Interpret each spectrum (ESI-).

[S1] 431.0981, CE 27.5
intense (> 50 %) | 431.098 [C21H19O10- (precursor)] 357.061 [C18H13O8- (loss of C3H6O2)] 327.051 [C17H11O7- (loss of C4H8O3)]
moderate (15–50 %) | 413.087 [C21H17O9- (loss of H2O)] 299.056 298.048 297.040 [C16H9O6- (loss of C5H10O4)] 285.040 [C15H9O6- (loss of C6H10O4)] 133.028
faint (≤ 15 %) | 358.065 339.051 [C18H11O7- (loss of C3H8O3)] 328.054 311.056 [C17H11O6- (loss of C4H8O4)] 284.032 269.045 [C15H9O5- (loss of C6H10O5)] 175.039 163.003 161.023
Assignment: Composition C21H19O10-; not identified further. Likely class: Flavonoids. Confidence 1.00.

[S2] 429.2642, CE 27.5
intense (> 50 %) | 429.264 [C26H37O5- (precursor)]
moderate (15–50 %) | 289.144 [C17H21O4- (loss of C9H16O)] 221.081 [C12H13O4-]
faint (≤ 15 %) | 385.274 360.194 [C21H28O5-•] 317.138 303.160 [C18H23O4- (loss of C8H14O)] 290.149 247.097 234.089 233.081 222.087 219.066 [C12H11O4-] 208.073 207.066 191.034 151.039 111.044
Assignment: Ion C26H37O5-, likely [M-H]- of C26H38O5; structure open. Confidence 0.99.

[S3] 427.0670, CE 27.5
intense (> 50 %) | 409.056 [C21H13O9- (loss of H2O)]
moderate (15–50 %) | 427.066 [C21H15O10- (precursor)] 337.036 313.036 [C16H9O7- (loss of C5H6O3)] 309.041 [C17H9O6- (loss of C4H6O4)] 133.028
faint (≤ 15 %) | 410.060 391.046 [C21H11O8- (loss of 2 H2O)] 365.066 363.051 [C20H11O7- (loss of CH2O2 + H2O)] 321.040 311.056 [C17H11O6- (loss of C4H4O4)] 310.046 297.040 [C16H9O6- (loss of C5H6O4)] 293.046 [C17H9O5- (loss of C4H6O5)] 285.040 [C15H9O6- (loss of C6H6O4)] 202.998 201.019
Assignment: Ion C21H15O10-, likely [M-H]- of C21H16O10; structure open. Confidence 0.98.
Ranked candidates for C21H16O10 [M-H]-: O=C1C(O)C(CO)OC2c3c(cc4oc(-c5ccc(O)c(O)c5)cc(=O)c4c3O)OC12 (in silico) (0.13); something else (0.87)

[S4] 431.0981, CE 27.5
intense (> 50 %) | 431.098 [C21H19O10- (precursor)] 357.061 [C18H13O8- (loss of C3H6O2)] 327.051 [C17H11O7- (loss of C4H8O3)]
moderate (15–50 %) | 311.056 [C17H11O6- (loss of C4H8O4)] 299.056 298.048 297.040 [C16H9O6- (loss of C5H10O4)] 285.040 [C15H9O6- (loss of C6H10O4)] 133.028
faint (≤ 15 %) | 413.088 [C21H17O9- (loss of H2O)] 358.065 339.051 [C18H11O7- (loss of C3H8O3)] 328.055 284.033 [C15H8O6-•] 269.045 [C15H9O5- (loss of C6H10O5)] 175.039 163.003 161.023
Assignment: Composition C21H19O10-; not identified further. Confidence 1.00.

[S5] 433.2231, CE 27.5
intense (> 50 %) | 433.223 [C24H33O7- (precursor)] 415.212 [C24H31O6- (loss of H2O)] 403.212 [C23H31O6- (loss of CH2O)]
moderate (15–50 %) | 389.233 [C23H33O5- (loss of CO2)] 385.202 [C23H29O5- (loss of CH4O2)] 373.202 371.223 [C23H31O4- (loss of CH2O3)] 59.013
faint (≤ 15 %) | 416.215 404.215 397.201 374.204 331.227 329.212 [C21H29O3- (loss of C3H4O4)] 317.212 [C20H29O3- (loss of C4H4O4)] 285.222 [C20H29O- (loss of C4H4O6)] 234.089 189.019
Assignment: Composition C24H33O7-; not identified further. Confidence 0.97.

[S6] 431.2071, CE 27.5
intense (> 50 %) | 371.186 [C22H27O5- (loss of C2H4O2)]
moderate (15–50 %) | 431.207 [C24H31O7- (precursor)] 413.197 [C24H29O6- (loss of H2O)] 401.197 395.186 [C24H27O5- (loss of 2 H2O)] 383.186 [C23H27O5- (loss of CH4O2)] 369.207 332.126 [C18H20O6-•] 327.196 [C21H27O3- (loss of C3H4O4)]
faint (≤ 15 %) | 372.189 357.062 327.050 311.056 283.207 [C20H27O- (loss of C4H4O6)] 213.055 203.034 189.018 59.013
Assignment: Composition C24H31O7-; not identified further. Confidence 0.99.

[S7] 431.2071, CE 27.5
intense (> 50 %) | 401.197 [C23H29O6- (loss of CH2O)] 371.186 [C22H27O5- (loss of C2H4O2)]
moderate (15–50 %) | 431.207 [C24H31O7- (precursor)] 413.197 [C24H29O6- (loss of H2O)] 395.186 [C24H27O5- (loss of 2 H2O)] 383.187 [C23H27O5- (loss of CH4O2)] 369.207 332.126 [C18H20O6-•] 327.196 [C21H27O3- (loss of C3H4O4)]
faint (≤ 15 %) | 402.199 372.189 283.206 [C20H27O- (loss of C4H4O6)] 213.055 [C13H9O3-] 203.034 189.019 185.060 159.044 145.029
Assignment: Composition C24H31O7-; not identified further. Confidence 0.99.

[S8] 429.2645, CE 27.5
intense (> 50 %) | 429.264 [C26H37O5- (precursor)]
moderate (15–50 %) | 303.160 [C18H23O4- (loss of C8H14O)] 221.081 [C12H13O4-]
faint (≤ 15 %) | 327.160 [C20H23O4- (loss of C6H14O)] 317.139 [C18H21O5- (loss of C8H16)] 304.164 259.169 234.087 233.082 [C13H13O4- (loss of C13H24O)] 222.087 209.080 208.073 207.066 [C11H11O4-] 203.071 [C12H11O3-] 166.026 151.039 111.044 57.033
Assignment: Ion C26H37O5-, likely [M-H]- of C26H38O5; structure open. Confidence 0.96.

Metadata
Study organism: Passiflora edulis
MS platform: Q Exactive
Data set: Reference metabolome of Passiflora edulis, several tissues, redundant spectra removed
